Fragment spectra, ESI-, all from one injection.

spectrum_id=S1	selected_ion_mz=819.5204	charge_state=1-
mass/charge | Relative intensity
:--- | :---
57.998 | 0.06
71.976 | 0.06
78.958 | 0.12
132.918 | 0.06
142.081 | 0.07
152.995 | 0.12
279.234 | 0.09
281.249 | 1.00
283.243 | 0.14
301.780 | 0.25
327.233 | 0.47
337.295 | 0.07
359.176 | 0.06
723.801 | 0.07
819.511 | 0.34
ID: Head-group and chain ions give phosphatidylglycerol (or its isomer BMP): PG 18:1_22:6, C46H77O10P, [M-H]-. Retention 4.2 min. Collision energy 40.
Peak formulas, by exact mass: 819.511 C46H76O10P- (precursor); 327.233 C22H31O2-; 283.243 C21H31-; 281.249 C18H33O2-; 152.995 C3H6O5P-; 78.958 O3P-

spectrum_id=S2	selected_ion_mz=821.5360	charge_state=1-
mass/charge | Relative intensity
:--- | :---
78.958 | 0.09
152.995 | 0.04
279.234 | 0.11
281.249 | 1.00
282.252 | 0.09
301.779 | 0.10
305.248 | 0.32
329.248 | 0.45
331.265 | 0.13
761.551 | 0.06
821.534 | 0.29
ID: [M-H]- of PG 40:6, C46H79O10P (rule-based lipid annotation). Only the total of carbons and double bonds is known. Retention 4.2 min. Collision energy 40.
Peak formulas, by exact mass: 821.534 C46H78O10P- (precursor); 331.265 C22H35O2-; 329.248 C22H33O2-; 305.248 C20H33O2-; 281.249 C18H33O2-; 78.958 O3P-

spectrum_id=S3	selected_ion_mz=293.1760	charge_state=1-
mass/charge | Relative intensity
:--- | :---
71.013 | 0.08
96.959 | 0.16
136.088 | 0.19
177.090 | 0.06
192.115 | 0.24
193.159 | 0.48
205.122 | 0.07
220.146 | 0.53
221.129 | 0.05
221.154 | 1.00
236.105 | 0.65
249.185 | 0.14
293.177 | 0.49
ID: The ion is best explained as C17H25O4-. Retention 4.2 min. Collision energy 40.
Peak formulas, by exact mass: 293.177 C17H25O4- (precursor); 249.185 C16H25O2-; 236.105 C13H16O4-•; 221.154 C14H21O2-; 220.146 C14H20O2-•; 193.159 C13H21O-; 192.115 C12H16O2-•; 136.088 C9H12O-•; 71.013 C3H3O2-

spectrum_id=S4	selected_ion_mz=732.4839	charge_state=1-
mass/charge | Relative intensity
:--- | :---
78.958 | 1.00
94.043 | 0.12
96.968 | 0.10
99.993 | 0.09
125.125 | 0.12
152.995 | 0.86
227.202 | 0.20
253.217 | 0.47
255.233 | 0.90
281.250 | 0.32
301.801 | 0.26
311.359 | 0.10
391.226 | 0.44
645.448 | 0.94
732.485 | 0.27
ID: [M-H]- of PS 32:1, C38H72NO10P (rule-based lipid annotation). Retention 4.3 min. Collision energy 40.
Peak formulas, by exact mass: 732.485 C38H71NO10P- (precursor); 645.448 C35H66O8P-; 391.226 C26H31O3-; 255.233 C16H31O2-; 253.217 C16H29O2-; 227.202 C14H27O2-; 152.995 C3H6O5P-

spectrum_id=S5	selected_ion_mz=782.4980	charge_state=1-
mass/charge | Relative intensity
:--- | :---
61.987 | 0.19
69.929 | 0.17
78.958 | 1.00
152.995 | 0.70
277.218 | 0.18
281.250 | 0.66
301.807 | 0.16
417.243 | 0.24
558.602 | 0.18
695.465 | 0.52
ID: phosphatidylserine; PS 18:1_18:3; C42H74NO10P; [M-H]-. Retention 4.2 min. Collision energy 40.
Peak formulas, by exact mass: 695.465 C39H68O8P-; 417.243 C28H33O3-; 152.995 C3H6O5P-

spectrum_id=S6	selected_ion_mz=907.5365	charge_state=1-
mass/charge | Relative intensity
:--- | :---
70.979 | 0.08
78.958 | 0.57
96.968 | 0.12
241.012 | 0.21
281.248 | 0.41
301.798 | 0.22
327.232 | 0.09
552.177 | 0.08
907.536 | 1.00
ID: phosphatidylinositol; PI 18:1_22:6; C49H81O13P; [M-H]-. Retention 4.2 min. Collision energy 40.
Peak formulas, by exact mass: 907.536 C49H80O13P- (precursor); 552.177 C26H33O11P-•; 327.232 C22H31O2-; 281.248 C18H33O2-; 241.012 C6H10O8P-

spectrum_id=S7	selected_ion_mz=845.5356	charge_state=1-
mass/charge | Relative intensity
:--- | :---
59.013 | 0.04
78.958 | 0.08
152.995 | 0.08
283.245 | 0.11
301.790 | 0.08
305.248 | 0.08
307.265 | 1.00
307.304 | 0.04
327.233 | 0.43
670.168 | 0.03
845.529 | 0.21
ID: Lipid: PG 20:2_22:6 (C48H79O10P, [M-H]-). Retention 4.2 min. Collision energy 40.
Peak formulas, by exact mass: 845.529 C48H78O10P- (precursor); 327.233 C22H31O2-; 307.265 C20H35O2-; 305.248 C20H33O2-; 152.995 C3H6O5P-; 78.958 O3P-; 59.013 C2H3O2-

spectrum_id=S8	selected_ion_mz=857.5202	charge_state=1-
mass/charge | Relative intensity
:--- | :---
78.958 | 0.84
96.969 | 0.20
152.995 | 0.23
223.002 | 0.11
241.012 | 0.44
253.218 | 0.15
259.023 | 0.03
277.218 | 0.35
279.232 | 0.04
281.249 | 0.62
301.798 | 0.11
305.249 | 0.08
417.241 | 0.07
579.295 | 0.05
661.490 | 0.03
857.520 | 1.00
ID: [M-H]- of PI 18:1_18:3, C45H79O13P (rule-based lipid annotation). Double-bond positions are not determined. Retention 4.2 min. Collision energy 40.
Peak formulas, by exact mass: 857.520 C45H78O13P- (precursor); 579.295 C27H48O11P-; 417.241 C21H38O6P-; 305.249 C20H33O2-; 281.249 C18H33O2-; 279.232 C18H31O2-; 277.218 C18H29O2-; 253.218 C16H29O2-; 241.012 C6H10O8P-; 223.002 C6H8O7P-; 152.995 C3H6O5P-; 96.969 H2O4P-

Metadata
Source: Homo sapiens
Acquired on: Thermo Q Exactive HF hybrid Orbitrap
Study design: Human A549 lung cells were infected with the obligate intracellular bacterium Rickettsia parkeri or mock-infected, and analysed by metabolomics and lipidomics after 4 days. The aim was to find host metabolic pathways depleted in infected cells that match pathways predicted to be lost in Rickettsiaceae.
Sample: material: A549 cells; treatment: mock infection (DMEM only); time: 4 days; strain: A549
Project: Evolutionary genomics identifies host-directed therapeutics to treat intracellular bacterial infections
